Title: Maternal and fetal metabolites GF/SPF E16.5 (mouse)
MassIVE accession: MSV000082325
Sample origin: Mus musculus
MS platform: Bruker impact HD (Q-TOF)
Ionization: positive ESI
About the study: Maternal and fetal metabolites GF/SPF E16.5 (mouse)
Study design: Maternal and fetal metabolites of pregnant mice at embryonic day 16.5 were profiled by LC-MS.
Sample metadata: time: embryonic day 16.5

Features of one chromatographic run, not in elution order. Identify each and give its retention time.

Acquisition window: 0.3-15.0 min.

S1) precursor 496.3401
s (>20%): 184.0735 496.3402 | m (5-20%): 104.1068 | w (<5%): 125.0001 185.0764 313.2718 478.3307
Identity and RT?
[M+H]+ of LPC 16:0, C24H50NO7P (rule-based lipid annotation). Eluted at 4.3 min.
Assigned peaks: 104.1068 C5H14NO+; 125.0001 C2H6O4P+; 184.0735 C5H15NO4P+; 313.2718 C19H37O3+; 478.3307 C24H49NO6P+ (H2O lost); 496.3402 C24H51NO7P+ precursor

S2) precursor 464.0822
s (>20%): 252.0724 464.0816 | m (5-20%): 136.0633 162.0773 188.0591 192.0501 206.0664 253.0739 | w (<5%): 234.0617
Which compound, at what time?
2-[[9-[(2S,3S,4R,5R)-3,4-dihydroxy-5-(phosphonooxymethyl)oxolan-2-yl]purin-6-yl]amino]butanedioic acid, C14H18N5O11P, [M+H]+, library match (level 2). SMILES O=C(O)CC(Nc1ncnc2c1ncn2C1OC(COP(=O)(O)O)C(O)C1O)C(=O)O. Eluted at 1.6 min.
Assigned peaks: 162.0773 C7H8N5+; 464.0816 C14H19N5O11P+ precursor

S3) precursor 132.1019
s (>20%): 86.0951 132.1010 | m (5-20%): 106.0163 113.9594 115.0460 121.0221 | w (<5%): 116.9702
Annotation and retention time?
Ion C6H14NO2+, likely [M+H]+ of C6H13NO2; structure open. Likely class: Carboxylic acids and derivatives. Eluted at 4.6 min.
Structure candidates for C6H13NO2 [M+H]+, most likely first: Isoleucine, CCC(C)C(N)C(=O)O 0.20; Leucine, CC(C)CC(N)C(=O)O 0.05; something else 0.75
Assigned peaks: 86.0951 C5H12N+ (CH2O2 lost); 132.1010 C6H14NO2+ precursor

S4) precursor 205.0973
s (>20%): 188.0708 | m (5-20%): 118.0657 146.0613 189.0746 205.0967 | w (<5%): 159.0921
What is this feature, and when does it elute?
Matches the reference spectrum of Tryptophan. Formula C11H12N2O2, ion [M+H]+, structure NC(Cc1c[nH]c2ccccc12)C(=O)O. Alternative with the same formula: O=C(O)CNCc1c[nH]c2ccccc12. Eluted at 1.8 min.
Assigned peaks: 118.0657 C8H8N+ (C3H5NO2 lost); 159.0921 C10H11N2+ (CH2O2 lost); 188.0708 C11H10NO2+ (NH3 lost); 205.0967 C11H13N2O2+ precursor

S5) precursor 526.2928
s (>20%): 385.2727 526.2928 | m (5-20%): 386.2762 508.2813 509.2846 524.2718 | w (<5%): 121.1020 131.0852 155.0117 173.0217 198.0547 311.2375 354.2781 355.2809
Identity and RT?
[M+H]+ of LPE 22:6, C27H44NO7P (rule-based lipid annotation). Eluted at 4.1 min.
Assigned peaks: 121.1020 C9H13+; 131.0852 C10H11+; 198.0547 C12H8NO2+; 311.2375 C22H31O+; 355.2809 C21H39O4+; 385.2727 C25H37O3+; 508.2813 C27H43NO6P+ (H2O lost); 526.2928 C27H45NO7P+ precursor

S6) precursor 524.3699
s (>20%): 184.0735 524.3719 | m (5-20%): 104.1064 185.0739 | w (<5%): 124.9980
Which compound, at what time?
Level 3: LPC 18:0 | C26H54NO7P | [M+H]+. The spectrum gives chain length, not branching or attachment site. Eluted at 5.3 min.
Assigned peaks: 104.1064 C5H14NO+; 184.0735 C5H15NO4P+; 524.3719 C26H55NO7P+ precursor

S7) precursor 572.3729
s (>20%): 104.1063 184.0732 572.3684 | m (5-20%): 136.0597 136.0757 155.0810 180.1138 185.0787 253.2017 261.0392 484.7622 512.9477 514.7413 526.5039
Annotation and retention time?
Lipid: LPC 22:4 (C30H54NO7P, [M+H]+). Eluted at 4.8 min.
Assigned peaks: 104.1063 C5H14NO+; 136.0597 C4H10NO4+; 136.0757 C8H10NO+; 184.0732 C5H15NO4P+; 572.3684 C30H55NO7P+ precursor

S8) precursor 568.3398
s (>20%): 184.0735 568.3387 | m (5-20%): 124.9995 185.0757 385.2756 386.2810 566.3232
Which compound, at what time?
The ion is C30H51NO7P+. Likely class: Glycerophospholipids. Eluted at 4.0 min.
Assigned peaks: 124.9995 C2H6O4P+; 184.0735 C5H15NO4P+; 568.3387 C30H51NO7P+ precursor

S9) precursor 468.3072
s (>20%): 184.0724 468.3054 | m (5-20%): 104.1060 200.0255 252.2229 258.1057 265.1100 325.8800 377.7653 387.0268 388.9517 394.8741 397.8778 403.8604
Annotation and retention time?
Lipid: LPC 14:0 (C22H46NO7P, [M+H]+). Branching and the place of the chain on the backbone are not determined. Eluted at 3.6 min.
Assigned peaks: 104.1060 C5H14NO+; 184.0724 C5H15NO4P+; 468.3054 C22H47NO7P+ precursor

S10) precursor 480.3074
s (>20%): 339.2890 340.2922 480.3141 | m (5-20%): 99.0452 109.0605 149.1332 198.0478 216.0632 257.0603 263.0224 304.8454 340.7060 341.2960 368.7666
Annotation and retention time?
lysophosphatidylethanolamine; LPE 18:1; C23H46NO7P; [M+H]+. Eluted at 4.4 min.
Assigned peaks: 216.0632 C5H15NO6P+; 339.2890 C21H39O3+

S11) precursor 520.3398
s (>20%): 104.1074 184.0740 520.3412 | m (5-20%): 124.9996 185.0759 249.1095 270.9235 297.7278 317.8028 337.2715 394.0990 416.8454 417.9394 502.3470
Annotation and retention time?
[M+H]+ of LPC 18:2, C26H50NO7P (rule-based lipid annotation). Eluted at 4.1 min.
Assigned peaks: 104.1074 C5H14NO+; 124.9996 C2H6O4P+; 337.2715 C21H37O3+; 520.3412 C26H51NO7P+ precursor
